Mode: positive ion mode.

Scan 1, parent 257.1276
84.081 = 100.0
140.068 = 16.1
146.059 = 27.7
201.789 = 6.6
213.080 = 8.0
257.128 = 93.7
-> The ion is C15H17N2O2+. RT 207 s.
Peak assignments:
  84.081 C5H10N+
  146.059 C9H8NO+
  257.128 C15H17N2O2+ (precursor)

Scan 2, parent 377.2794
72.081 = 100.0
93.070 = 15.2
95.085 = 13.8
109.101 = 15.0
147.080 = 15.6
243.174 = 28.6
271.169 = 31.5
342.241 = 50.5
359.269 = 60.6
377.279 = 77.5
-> C22H37N2O3+; most likely C22H36N2O3 as [M+H]+. No structure assigned. RT 208 s.
Peak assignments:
  72.081 C4H10N+
  93.070 C7H9+
  95.085 C7H11+
  109.101 C8H13+
  147.080 C10H11O+
  243.174 C17H23O+
  342.241 C22H32NO2+ (loss of H2O + NH3)
  359.269 C22H35N2O2+ (loss of H2O)
  377.279 C22H37N2O3+ (precursor)

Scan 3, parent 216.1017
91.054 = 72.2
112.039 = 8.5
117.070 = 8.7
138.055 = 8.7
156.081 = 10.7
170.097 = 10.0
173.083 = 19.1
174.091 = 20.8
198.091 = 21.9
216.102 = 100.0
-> The ion is C13H14NO2+. RT 209 s.
Peak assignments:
  91.054 C7H7+
  112.039 C5H6NO2+
  117.070 C9H9+ (loss of C4H5NO2)
  138.055 C7H8NO2+ (loss of C6H6)
  156.081 C11H10N+ (loss of C2H4O2)
  170.097 C12H12N+ (loss of CH2O2)
  173.083 C11H11NO+•
  174.091 C11H12NO+ (loss of C2H2O)
  198.091 C13H12NO+ (loss of H2O)
  216.102 C13H14NO2+ (precursor)

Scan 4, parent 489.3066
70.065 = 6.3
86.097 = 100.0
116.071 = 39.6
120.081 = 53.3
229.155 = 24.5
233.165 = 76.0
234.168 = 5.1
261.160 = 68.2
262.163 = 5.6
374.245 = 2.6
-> The ion is C26H41N4O5+. Likely class: Polypeptides. RT 210 s.
Peak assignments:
  70.065 C4H8N+
  86.097 C5H12N+
  116.071 C5H10NO2+
  120.081 C8H10N+
  229.155 C11H21N2O3+
  233.165 C14H21N2O+
  261.160 C15H21N2O2+

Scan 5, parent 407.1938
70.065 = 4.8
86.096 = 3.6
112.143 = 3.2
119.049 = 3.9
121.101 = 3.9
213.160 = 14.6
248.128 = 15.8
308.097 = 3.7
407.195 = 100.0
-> C22H28N2NaO4+; most likely C22H28N2O4 as [M+Na]+. No structure assigned. Another ion of the same compound would help confirm this. RT 211 s.
Peak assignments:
  70.065 C4H8N+
  86.096 C5H12N+
  119.049 C8H7O+
  121.101 C9H13+
  213.160 C11H21N2O2+
  248.128 C14H18NO3+
  407.195 C22H28N2NaO4+ (precursor)

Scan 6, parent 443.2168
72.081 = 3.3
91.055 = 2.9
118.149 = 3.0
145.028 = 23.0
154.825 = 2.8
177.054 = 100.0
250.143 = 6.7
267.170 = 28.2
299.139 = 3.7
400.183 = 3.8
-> The ion is C24H31N2O6+. RT 216 s.
Peak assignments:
  145.028 C9H5O2+
  177.054 C10H9O3+
  250.143 C14H20NO3+
  267.170 C14H23N2O3+

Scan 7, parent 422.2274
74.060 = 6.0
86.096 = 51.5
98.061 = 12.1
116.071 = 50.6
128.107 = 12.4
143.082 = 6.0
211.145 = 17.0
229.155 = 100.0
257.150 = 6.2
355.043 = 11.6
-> C21H32N3O6+; most likely C21H31N3O6 as [M+H]+. No structure assigned. Likely class: Carboxylic acids and derivatives. RT 218 s.
Peak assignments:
  74.060 C3H8NO+
  86.096 C5H12N+
  98.061 C5H8NO+
  116.071 C5H10NO2+
  128.107 C7H14NO+
  143.082 C6H11N2O2+
  211.145 C11H19N2O2+
  229.155 C11H21N2O3+
  257.150 C12H21N2O4+

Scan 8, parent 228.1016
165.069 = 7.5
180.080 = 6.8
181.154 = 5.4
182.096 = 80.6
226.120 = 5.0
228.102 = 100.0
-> The ion is C14H14NO2+. RT 223 s.
Peak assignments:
  165.069 C13H9+ (loss of CH5NO2)
  182.096 C13H12N+ (loss of CH2O2)
  228.102 C14H14NO2+ (precursor)

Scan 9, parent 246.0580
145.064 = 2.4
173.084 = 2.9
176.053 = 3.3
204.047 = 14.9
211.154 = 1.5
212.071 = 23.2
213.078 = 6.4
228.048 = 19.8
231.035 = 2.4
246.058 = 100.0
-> C13H12NO2S+; most likely C13H11NO2S as [M+H]+. No structure assigned. RT 234 s.
Peak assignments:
  145.064 C10H9O+
  173.084 C11H11NO+•
  176.053 C10H10NS+ (loss of C3H2O2)
  204.047 C11H10NOS+ (loss of C2H2O)
  212.071 C13H10NO2+ (loss of H2S)
  213.078 C13H11NO2+•
  228.048 C13H10NOS+ (loss of H2O)
  231.035 C12H9NO2S+•
  246.058 C13H12NO2S+ (precursor)

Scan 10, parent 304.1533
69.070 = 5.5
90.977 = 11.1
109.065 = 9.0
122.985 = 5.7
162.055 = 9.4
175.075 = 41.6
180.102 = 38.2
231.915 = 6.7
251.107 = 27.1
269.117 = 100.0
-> The ion is C17H22NO4+. RT 247 s.
Peak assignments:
  69.070 C5H9+
  109.065 C7H9O+
  162.055 C9H8NO2+
  175.075 C11H11O2+
  180.102 C10H14NO2+
  251.107 C17H15O2+ (loss of 2 H2O + NH3)
  269.117 C17H17O3+ (loss of H2O + NH3)

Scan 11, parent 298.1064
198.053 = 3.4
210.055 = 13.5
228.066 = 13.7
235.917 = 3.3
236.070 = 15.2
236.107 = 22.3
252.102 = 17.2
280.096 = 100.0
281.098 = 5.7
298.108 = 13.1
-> C17H16NO4+; most likely C17H15NO4 as [M+H]+. No structure assigned. RT 249 s.
Ranked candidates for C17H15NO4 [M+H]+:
  0.20 O=C(O)CCCCN1C(=O)c2cccc3cccc(c23)C1=O (in silico)
  0.80 other
Peak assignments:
  210.055 C13H8NO2+ (loss of C4H8O2)
  228.066 C13H10NO3+ (loss of C4H6O)
  236.070 C15H10NO2+ (loss of C2H6O2)
  236.107 C16H14NO+ (loss of CH2O3)
  252.102 C16H14NO2+ (loss of CH2O2)
  280.096 C17H14NO3+ (loss of H2O)
  298.108 C17H16NO4+ (precursor)

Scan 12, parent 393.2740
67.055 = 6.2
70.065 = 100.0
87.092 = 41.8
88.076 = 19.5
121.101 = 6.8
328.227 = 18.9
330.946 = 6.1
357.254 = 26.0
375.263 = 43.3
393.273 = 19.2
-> C22H37N2O4+; most likely C22H36N2O4 as [M+H]+. No structure assigned. RT 249 s.
Peak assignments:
  67.055 C5H7+
  70.065 C4H8N+
  87.092 C4H11N2+
  88.076 C4H10NO+
  121.101 C9H13+
  328.227 C21H30NO2+ (loss of CH7NO2)
  357.254 C22H33N2O2+ (loss of 2 H2O)
  375.263 C22H35N2O3+ (loss of H2O)
  393.273 C22H37N2O4+ (precursor)

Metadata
Source: Rattus norvegicus
MS platform: Q Exactive
Preparation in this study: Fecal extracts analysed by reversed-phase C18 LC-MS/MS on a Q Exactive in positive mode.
Treatment: prebiotic diet
Material: feces
Dataset: ONR Primary - Rat - fecal
